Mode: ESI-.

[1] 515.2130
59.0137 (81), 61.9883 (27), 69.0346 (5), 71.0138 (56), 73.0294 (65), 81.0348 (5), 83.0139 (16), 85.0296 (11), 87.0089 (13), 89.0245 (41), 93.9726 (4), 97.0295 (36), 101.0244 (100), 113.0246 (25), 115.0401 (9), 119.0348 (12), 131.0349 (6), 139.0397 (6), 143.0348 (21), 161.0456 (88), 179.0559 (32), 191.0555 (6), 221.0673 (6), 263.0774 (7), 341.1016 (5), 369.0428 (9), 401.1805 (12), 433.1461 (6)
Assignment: The ion is C24H35O12-. Collision energy 27.5.
Fragment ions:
- m/z 59.0137 C2H3O2-
- m/z 69.0346 C4H5O-
- m/z 71.0138 C3H3O2-
- m/z 73.0294 C3H5O2-
- m/z 81.0348 C5H5O-
- m/z 83.0139 C4H3O2-
- m/z 85.0296 C4H5O2-
- m/z 87.0089 C3H3O3-
- m/z 89.0245 C3H5O3-
- m/z 97.0295 C5H5O2-
- m/z 101.0244 C4H5O3-
- m/z 113.0246 C5H5O3-
- m/z 115.0401 C5H7O3-
- m/z 119.0348 C4H7O4-
- m/z 131.0349 C5H7O4-
- m/z 139.0397 C7H7O3-
- m/z 143.0348 C6H7O4-
- m/z 161.0456 C6H9O5-
- m/z 179.0559 C6H11O6-
- m/z 191.0555 C7H11O6-
- m/z 221.0673 C8H13O7-
- m/z 263.0774 C10H15O8-
- m/z 401.1805 C19H29O9-

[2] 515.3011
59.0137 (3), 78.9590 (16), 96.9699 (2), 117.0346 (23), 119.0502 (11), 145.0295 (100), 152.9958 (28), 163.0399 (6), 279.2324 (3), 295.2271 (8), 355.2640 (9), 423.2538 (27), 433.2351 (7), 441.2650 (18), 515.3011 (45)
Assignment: The ion is C30H43O7-. Collision energy 27.5.
Fragment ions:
- m/z 117.0346 C8H5O-
- m/z 119.0502 C8H7O-
- m/z 145.0295 C9H5O2-
- m/z 163.0399 C9H7O3-
- m/z 295.2271 C18H31O3-
- m/z 355.2640 C24H35O2-
- m/z 423.2538 C27H35O4- (C3H8O3 lost)
- m/z 441.2650 C27H37O5- (C3H6O2 lost)
- m/z 515.3011 precursor

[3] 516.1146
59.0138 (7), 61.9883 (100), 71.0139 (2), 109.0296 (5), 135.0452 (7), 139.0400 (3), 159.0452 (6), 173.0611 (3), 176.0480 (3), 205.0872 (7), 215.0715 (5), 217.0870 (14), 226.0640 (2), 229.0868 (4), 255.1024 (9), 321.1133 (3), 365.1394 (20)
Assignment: Formula only (level 4): ion C24H22NO12-; adduct uncertain. Collision energy 27.5.
Fragment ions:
- m/z 59.0138 C2H3O2-
- m/z 109.0296 C6H5O2-
- m/z 135.0452 C8H7O2-
- m/z 159.0452 C10H7O2-
- m/z 205.0872 C12H13O3-
- m/z 215.0715 C13H11O3-
- m/z 217.0870 C13H13O3-
- m/z 229.0868 C14H13O3-
- m/z 255.1024 C16H15O3-
- m/z 365.1394 C22H21O5-

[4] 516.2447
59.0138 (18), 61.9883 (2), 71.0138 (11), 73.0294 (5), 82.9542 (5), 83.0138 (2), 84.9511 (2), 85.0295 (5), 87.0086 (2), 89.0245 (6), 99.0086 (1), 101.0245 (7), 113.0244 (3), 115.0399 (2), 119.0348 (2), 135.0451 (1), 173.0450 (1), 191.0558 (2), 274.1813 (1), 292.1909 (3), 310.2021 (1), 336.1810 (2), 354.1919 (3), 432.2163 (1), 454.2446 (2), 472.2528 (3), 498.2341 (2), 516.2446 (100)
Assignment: The ion is C24H38NO11-. Collision energy 27.5.
Fragment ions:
- m/z 59.0138 C2H3O2-
- m/z 71.0138 C3H3O2-
- m/z 73.0294 C3H5O2-
- m/z 83.0138 C4H3O2-
- m/z 85.0295 C4H5O2-
- m/z 87.0086 C3H3O3-
- m/z 89.0245 C3H5O3-
- m/z 99.0086 C4H3O3-
- m/z 101.0245 C4H5O3-
- m/z 113.0244 C5H5O3-
- m/z 115.0399 C5H7O3-
- m/z 119.0348 C4H7O4-
- m/z 135.0451 C8H7O2-
- m/z 173.0450 C7H9O5-
- m/z 191.0558 C7H11O6-
- m/z 274.1813 C17H24NO2-
- m/z 292.1909 C17H26NO3-
- m/z 310.2021 C17H28NO4-
- m/z 336.1810 C18H26NO5-
- m/z 354.1919 C18H28NO6-
- m/z 454.2446 C23H36NO8- (CH2O3 lost)
- m/z 498.2341 C24H36NO10- (H2O lost)
- m/z 516.2446 precursor

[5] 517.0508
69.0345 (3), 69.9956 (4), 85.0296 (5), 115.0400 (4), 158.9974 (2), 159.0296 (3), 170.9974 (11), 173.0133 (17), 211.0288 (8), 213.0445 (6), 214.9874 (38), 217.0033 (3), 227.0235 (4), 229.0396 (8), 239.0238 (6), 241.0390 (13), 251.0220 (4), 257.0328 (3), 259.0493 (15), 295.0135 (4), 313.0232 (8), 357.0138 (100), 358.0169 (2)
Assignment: Unassigned. Collision energy 27.5.

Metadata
Source given for the study: Stemona japonica
Mass spectrometer: Q Exactive
Title: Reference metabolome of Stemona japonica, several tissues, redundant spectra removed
